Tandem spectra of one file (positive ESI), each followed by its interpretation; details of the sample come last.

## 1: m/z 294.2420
121.101:2 133.101:2 135.117:2 149.132:2 165.127:2 179.143:4 193.159:3 231.210:4 241.195:4[C18H25+ loss of 2 H2O + NH3] 249.221:7[C17H29O+ loss of CH3NO] 259.205:13[C18H27O+ loss of H2O + NH3] 276.232:3 277.216:100[C18H29O2+ loss of NH3] 294.242:37[C18H32NO2+ precursor]
Best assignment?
The ion is C18H32NO2+. Elutes at 9.3 min.

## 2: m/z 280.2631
95.086:7[C7H11+] 109.101:7[C8H13+] 114.091:4[C6H12NO+] 121.101:4[C9H13+] 123.117:6[C9H15+] 128.107:5[C7H14NO+] 133.101:3[C10H13+] 135.117:5[C10H15+] 137.132:4[C10H17+] 142.122:4[C8H16NO+] 147.117:3[C11H15+] 149.132:5[C11H17+] 151.148:5[C11H19+] 161.132:4 163.148:4[C12H19+] 165.164:5[C12H21+] 179.179:4[C13H23+] 184.169:4[C11H22NO+ loss of C7H12] 221.226:3[C16H29+ loss of C2H5NO] 245.227:38[C18H29+ loss of H2O + NH3] 263.238:51[C18H31O+ loss of NH3] 280.264:100[C18H34NO+ precursor]
What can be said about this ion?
The ion is C18H34NO+. Elutes at 9.4 min.

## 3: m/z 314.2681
95.086:12[C7H11+] 109.101:9[C8H13+] 121.101:13[C9H13+] 123.117:10[C9H15+] 135.117:9[C10H15+] 137.132:6[C10H17+] 141.127:9[C9H17O+] 155.143:7[C10H19O+] 156.138:8[C9H18NO+] 163.148:8[C12H19+] 167.143:6[C11H19O+] 177.164:9 181.159:13[C12H21O+] 233.227:14[C17H29+ loss of CH7NO3] 243.211:20[C18H27+ loss of H9NO3] 255.890:12 261.221:60[C18H29O+ loss of 2 H2O + NH3] 278.248:24[C18H32NO+ loss of 2 H2O] 279.232:100[C18H31O2+ loss of H2O + NH3] 296.258:45[C18H34NO2+ loss of H2O] 297.243:6[C18H33O3+ loss of NH3] 314.268:13[C18H36NO3+ precursor]
Best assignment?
The ion is C18H36NO3+. Elutes at 9.5 min.

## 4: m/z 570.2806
91.054:49[C7H7+] 93.070:48[C7H9+] 95.085:31[C7H11+] 98.984:12[H4O4P+] 101.060:27 105.070:41[C8H9+] 107.085:29[C8H11+] 109.101:13[C8H13+] 117.070:26[C9H9+] 119.085:43[C9H11+] 121.101:25[C9H13+] 129.070:11[C10H9+] 131.085:38[C10H11+] 133.101:29[C10H13+] 143.085:14[C11H11+] 145.101:25[C11H13+] 147.117:14[C11H15+] 157.101:10[C12H13+] 159.117:17[C12H15+] 161.132:10[C12H17+] 173.021:11[C3H10O6P+] 385.273:100[C25H37O3+]
What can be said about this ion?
Lipid LPS 22:6 (C28H44NO9P, [M+H]+), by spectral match. Double-bond position and branching are not determined. Elutes at 9.6 min.

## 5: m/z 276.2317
105.070:3[C8H9+] 119.085:3[C9H11+] 121.065:2 121.101:4[C9H13+] 133.101:4[C10H13+] 135.117:7[C10H15+] 147.117:7[C11H15+] 149.132:8[C11H17+] 159.117:3[C12H15+] 161.132:17[C12H17+] 163.148:6[C12H19+] 171.116:3 173.133:3[C13H17+] 175.148:21[C13H19+] 185.132:3 189.127:2 217.195:9[C16H25+ loss of C2H5NO] 231.211:6[C17H27+ loss of CH3NO] 241.195:25[C18H25+ loss of H2O + NH3] 248.209:3 259.206:60[C18H27O+ loss of NH3] 276.232:100[C18H30NO+ precursor]
Best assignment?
The ion is C18H30NO+. Elutes at 9.7 min.

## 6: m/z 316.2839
95.085:32[C7H11+] 97.065:19[C6H9O+] 97.101:56[C7H13+] 109.101:24[C8H13+] 111.117:41[C8H15+] 123.117:47[C9H15+] 133.100:18[C10H13+] 141.127:16[C9H17O+] 155.144:27[C10H19O+] 161.131:26[C12H17+] 163.147:20[C12H19+] 175.148:28 179.143:23 179.180:17 245.226:100[C18H29+ loss of H9NO3] 253.252:29[C17H33O+ loss of CH5NO2] 263.238:88[C18H31O+ loss of 2 H2O + NH3] 280.264:43[C18H34NO+ loss of 2 H2O] 281.248:82[C18H33O2+ loss of H2O + NH3] 298.216:30 298.275:57[C18H36NO2+ loss of H2O] 299.257:50[C18H35O3+ loss of NH3]
Best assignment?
The ion is C18H38NO3+. Elutes at 9.8 min.

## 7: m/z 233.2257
93.070:2[C7H9+] 95.086:11[C7H11+] 97.101:1[C7H13+] 107.086:2[C8H11+] 109.101:7[C8H13+] 111.117:1 121.101:12[C9H13+] 123.117:4[C9H15+] 135.117:14[C10H15+ loss of C7H14] 137.132:4[C10H17+ loss of C7H12] 149.133:8[C11H17+ loss of C6H12] 151.148:8[C11H19+ loss of C6H10] 163.112:1 163.148:3[C12H19+ loss of C5H10] 165.164:2[C12H21+ loss of C5H8] 177.163:2[C13H21+ loss of C4H8] 191.179:1[C14H23+ loss of C3H6] 215.143:1 233.226:100[C17H29+ precursor]
What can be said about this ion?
The ion is C17H29+. Elutes at 10.2 min.

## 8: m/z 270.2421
95.086:35[C7H11+] 97.101:47[C7H13+] 99.080:23[C6H11O+] 109.101:30[C8H13+] 111.117:33[C8H15+] 113.096:35[C7H13O+] 121.101:32[C9H13+] 123.117:23[C9H15+] 133.101:22[C10H13+] 135.117:21[C10H15+] 137.132:23[C10H17+] 147.117:19[C11H15+] 151.148:21[C11H19+] 153.127:22[C10H17O+] 161.132:20 165.127:22 207.211:23[C15H27+ loss of CH5NO2] 217.195:93[C16H25+ loss of 2 H2O + NH3] 225.221:68[C15H29O+ loss of CH3NO] 235.206:72[C16H27O+ loss of H2O + NH3] 253.216:90[C16H29O2+ loss of NH3] 270.243:100[C16H32NO2+ precursor]
Identity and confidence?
The ion is C16H32NO2+. Elutes at 10.2 min.

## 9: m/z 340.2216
169.096:1 194.115:3 206.115:1 216.097:3[C8H14N3O4+] 228.097:1 228.133:1 240.134:2[C11H18N3O3+] 316.224:2 322.211:11[C17H28N3O3+ loss of H2O] 338.207:19 340.222:100[C17H30N3O4+ precursor]
What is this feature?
Formula only (level 4): C17H29N3O4, [M+H]+. Elutes at 10.5 min.

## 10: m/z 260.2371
105.070:2[C8H9+] 121.102:3[C9H13+] 127.014:1 131.084:2 135.117:2[C10H15+] 145.101:2[C11H13+] 159.117:2[C12H15+] 161.133:1[C12H17+ loss of C6H13N] 173.133:2[C13H17+ loss of C5H13N] 199.189:1 217.194:2[C16H25+ loss of C2H5N] 220.257:1 228.961:1 232.207:2[C16H26N+ loss of C2H4] 243.211:11[C18H27+ loss of NH3] 260.237:100[C18H30N+ precursor]
Which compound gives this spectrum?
The ion is C18H30N+. Elutes at 10.5 min.

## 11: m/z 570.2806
91.054:8[C7H7+] 93.070:10[C7H9+] 95.085:7[C7H11+] 98.984:3[H4O4P+] 105.070:9[C8H9+] 106.050:13[C3H8NO3+] 107.086:7[C8H11+] 109.101:4[C8H13+] 117.070:6[C9H9+] 119.085:10[C9H11+] 121.101:6[C9H13+] 131.085:11[C10H11+] 133.101:8[C10H13+] 143.085:3[C11H11+] 145.101:7[C11H13+] 147.117:5[C11H15+] 159.117:5[C12H15+] 161.132:3[C12H17+] 171.116:4[C13H15+] 173.021:4[C3H10O6P+] 173.132:3[C13H17+] 385.274:100[C25H37O3+]
Which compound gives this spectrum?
C28H44NO9P, seen as [M+H]+: LPS 22:6. Double-bond position and branching are not determined. Elutes at 10.5 min.

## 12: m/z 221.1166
137.060:1 165.055:39[C9H9O3+ loss of C4H8] 179.107:22[C11H15O2+ loss of C2H2O] 193.122:2[C12H17O2+ loss of CO] 203.107:3[C13H15O2+ loss of H2O] 221.117:100[C13H17O3+ precursor]
Annotation?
The ion is C13H17O3+. Elutes at 11.0 min.

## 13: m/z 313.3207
130.159:2[C8H20N+] 142.159:36[C9H20N+] 172.169:37[C10H22NO+] 184.169:1 201.196:1 313.321:100[C19H41N2O+ precursor]
Which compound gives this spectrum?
Ion C19H41N2O+, likely [M+H]+ of C19H40N2O; structure open. Elutes at 11.3 min.
Ranked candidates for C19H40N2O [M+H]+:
CCCCCCCCNCCC(=O)NCCCCCCCC (in silico) (0.10)
something else (0.90)

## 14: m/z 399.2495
98.984:6[H4O4P+] 101.096:11[C6H13O+ from *CCOCCCC] 111.044:4 125.000:4[C2H6O4P+] 129.054:2 143.010:16[C2H8O5P+] 199.073:100[C6H16O5P+] 243.099:4[C8H20O6P+] 299.161:30[C12H28O6P+ from *OP(=O)(OCCOCCCC)OCCOCCCC] 399.252:3[C18H40O7P+ precursor]
What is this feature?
Tri(butoxyethyl)phosphate, C18H39O7P, [M+H]+, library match (level 2). SMILES CCCCOCCOP(=O)(OCCOCCCC)OCCOCCCC. Elutes at 12.7 min.

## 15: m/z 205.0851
91.054:6[C7H7+] 93.070:58[C7H9+] 95.085:16 107.085:60[C8H11+ loss of C4H2O3] 109.101:16 110.884:3 111.963:4 121.101:100[C9H13+ loss of C3O3] 123.117:20 135.117:82 137.876:4 145.100:5 149.132:39 163.147:16 164.039:5 187.076:5 187.111:8 187.148:10 195.910:4 198.011:3
What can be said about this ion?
The ion is C12H13O3+. Elutes at 12.9 min.

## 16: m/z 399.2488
98.984:37 101.060:4 101.096:24 111.044:5 121.101:3 125.000:17[C2H6O4P+] 129.054:2 143.010:44[C2H8O5P+] 151.112:9 165.127:6 199.073:100[C6H16O5P+] 206.073:4 233.084:3 243.099:4[C8H20O6P+] 255.195:2 273.205:2 299.161:8[C12H28O6P+] 316.146:6
Best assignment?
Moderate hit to Tri(butoxyethyl)phosphate, CCCCOCCOP(=O)(OCCOCCCC)OCCOCCCC; C18H39O7P as [M+H]+. The formula is firmer than the structure. Elutes at 13.7 min.

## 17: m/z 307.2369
95.086:2 108.044:2 119.086:3 178.123:5[C11H16NO+] 188.107:3 192.138:4 194.117:6[C11H16NO2+] 246.222:3 262.217:12[C17H28NO+ loss of CH3NO] 272.201:3 290.212:100[C18H28NO2+ loss of NH3] 307.239:16[C18H31N2O2+ precursor]
Identity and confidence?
The ion is C18H31N2O2+. Elutes at 13.9 min.

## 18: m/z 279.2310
93.070:3[C7H9+] 95.086:15[C7H11+] 107.085:4[C8H11+] 109.101:16[C8H13+] 119.085:4[C9H11+] 121.101:6[C9H13+] 123.117:9[C9H15+] 127.112:8[C8H15O+] 133.101:4[C10H13+] 135.117:10[C10H15+] 137.132:5[C10H17+] 147.117:5[C11H15+] 149.023:6 149.132:6[C11H17+] 151.148:3[C11H19+] 153.127:4[C10H17O+] 167.143:4[C11H19O+] 233.226:5[C17H29+ loss of CH2O2] 243.210:7[C18H27+ loss of 2 H2O] 261.221:16[C18H29O+ loss of H2O] 262.224:6 279.231:100[C18H31O2+ precursor]
Identity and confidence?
The ion is C18H31O2+. Elutes at 13.9 min.

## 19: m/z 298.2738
95.086:28[C7H11+] 97.101:57[C7H13+] 109.101:29[C8H13+] 111.117:46[C8H15+] 121.101:26[C9H13+] 123.117:19[C9H15+] 125.132:17[C9H17+] 127.112:30[C8H15O+] 135.117:18[C10H15+] 149.132:17[C11H17+] 161.132:18[C12H17+] 163.148:18[C12H19+] 165.127:19 175.148:17 179.143:21 193.159:17 245.227:65[C18H29+ loss of 2 H2O + NH3] 253.252:72[C17H33O+ loss of CH3NO] 263.238:72[C18H31O+ loss of H2O + NH3] 280.263:16[C18H34NO+ loss of H2O] 281.249:93[C18H33O2+ loss of NH3] 298.274:100[C18H36NO2+ precursor]
Identity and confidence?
The ion is C18H36NO2+. Elutes at 13.9 min.
Ranked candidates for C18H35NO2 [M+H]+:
10-oxooctadecanamide, CCCCCCCCC(=O)CCCCCCCCC(N)=O (0.25)
8-(3-octyloxiran-2-yl)octanamide, CCCCCCCCC1OC1CCCCCCCC(N)=O (0.08)
something else (0.67)

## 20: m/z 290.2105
93.070:2 95.086:4[C7H11+] 108.044:6[C6H6NO+] 109.101:2 111.081:3[C7H11O+] 119.086:5[C9H11+] 122.060:2 136.076:2 136.112:3[C9H14N+] 137.096:2 147.080:2 152.107:3[C9H14NO+] 178.123:11[C11H16NO+] 188.107:2 192.138:5[C12H18NO+ loss of C6H10O] 194.118:6[C11H16NO2+ loss of C7H12] 206.154:2 208.133:3[C12H18NO2+ loss of C6H10] 234.222:3[C16H28N+ loss of C2O2] 262.217:63[C17H28NO+ loss of CO] 272.201:5[C18H26NO+ loss of H2O] 290.211:100[C18H28NO2+ precursor]
Which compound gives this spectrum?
The ion is C18H28NO2+. Elutes at 14.1 min.

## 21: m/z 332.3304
119.085:80[C9H11+] 212.237:22[C14H30N+] 214.253:4[C14H32N+] 332.331:100[C23H42N+ precursor]
What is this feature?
The ion is C23H42N+. Elutes at 14.2 min.

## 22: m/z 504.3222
319.108:7[C17H20O4P+] 375.171:100[C21H28O4P+] 431.234:67[C25H36O4P+ loss of C4H11N] 487.297:17[C29H44O4P+ loss of NH3]
Identity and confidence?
Best ion formula, uncertain: C29H47NO4P+. Elutes at 14.3 min.

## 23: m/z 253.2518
95.086:89[C7H11+] 97.101:26[C7H13+] 108.927:38 109.101:85[C8H13+] 111.117:8[C8H15+] 112.111:10 116.967:16 121.101:10[C9H13+] 123.117:100[C9H15+] 133.101:8 135.116:9[C10H15+] 137.132:23[C10H17+] 141.127:72[C9H17O+] 151.149:9[C11H19+] 155.143:13[C10H19O+ loss of C7H14] 165.127:9 168.984:10 169.158:8[C11H21O+ loss of C6H12] 197.133:9 235.205:8 235.239:10 236.237:21
What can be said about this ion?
The ion is C17H33O+. Elutes at 14.9 min.

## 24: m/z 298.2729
95.086:72[C7H11+] 97.101:64[C7H13+] 109.101:51[C8H13+] 111.117:36[C8H15+] 121.101:18[C9H13+] 123.117:43[C9H15+] 133.101:23[C10H13+] 137.133:34[C10H17+] 141.127:38[C9H17O+] 147.117:22[C11H15+] 149.133:18[C11H17+] 151.112:18[C10H15O+] 155.143:86[C10H19O+] 161.132:21[C12H17+] 165.127:19 175.148:19 235.242:28[C17H31+ loss of CH5NO2] 245.226:100[C18H29+ loss of 2 H2O + NH3] 253.253:79[C17H33O+ loss of CH3NO] 263.237:93[C18H31O+ loss of H2O + NH3] 281.248:94[C18H33O2+ loss of NH3] 298.274:47[C18H36NO2+ precursor]
Which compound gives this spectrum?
The ion is C18H36NO2+. Likely class: Fatty Acyls. Elutes at 14.9 min.

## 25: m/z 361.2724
91.054:38[C7H7+] 93.070:42[C7H9+] 95.086:48[C7H11+] 97.065:13[C6H9O+] 105.070:39[C8H9+] 107.086:32[C8H11+] 109.101:20[C8H13+] 117.070:20[C9H9+] 119.086:58[C9H11+] 121.101:36[C9H13+] 129.055:50[C6H9O3+] 131.085:27[C10H11+] 133.101:40[C10H13+] 135.117:16[C10H15+] 145.101:15[C11H13+] 147.117:22[C11H15+] 157.101:16[C12H13+] 161.132:13[C12H17+] 171.117:14[C13H15+] 203.179:37[C15H23+] 269.226:20[C20H29+ loss of C3H8O3] 361.273:100[C23H37O3+ precursor]
Identity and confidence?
The ion is C23H37O3+. Elutes at 15.0 min.

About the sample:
Organism or sample type: Mus musculus
Mass spectrometer: LTQ Orbitrap Velos
Material: brain cortex
Extract: MPLEx chloroform/methanol, lipid phase
Strain: C57BL/6J
Time: 2 days
Method: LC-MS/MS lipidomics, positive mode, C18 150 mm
Treatment: West Nile virus E218A mutant
Data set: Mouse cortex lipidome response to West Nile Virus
Keywords: omics, lipidomics, WNV
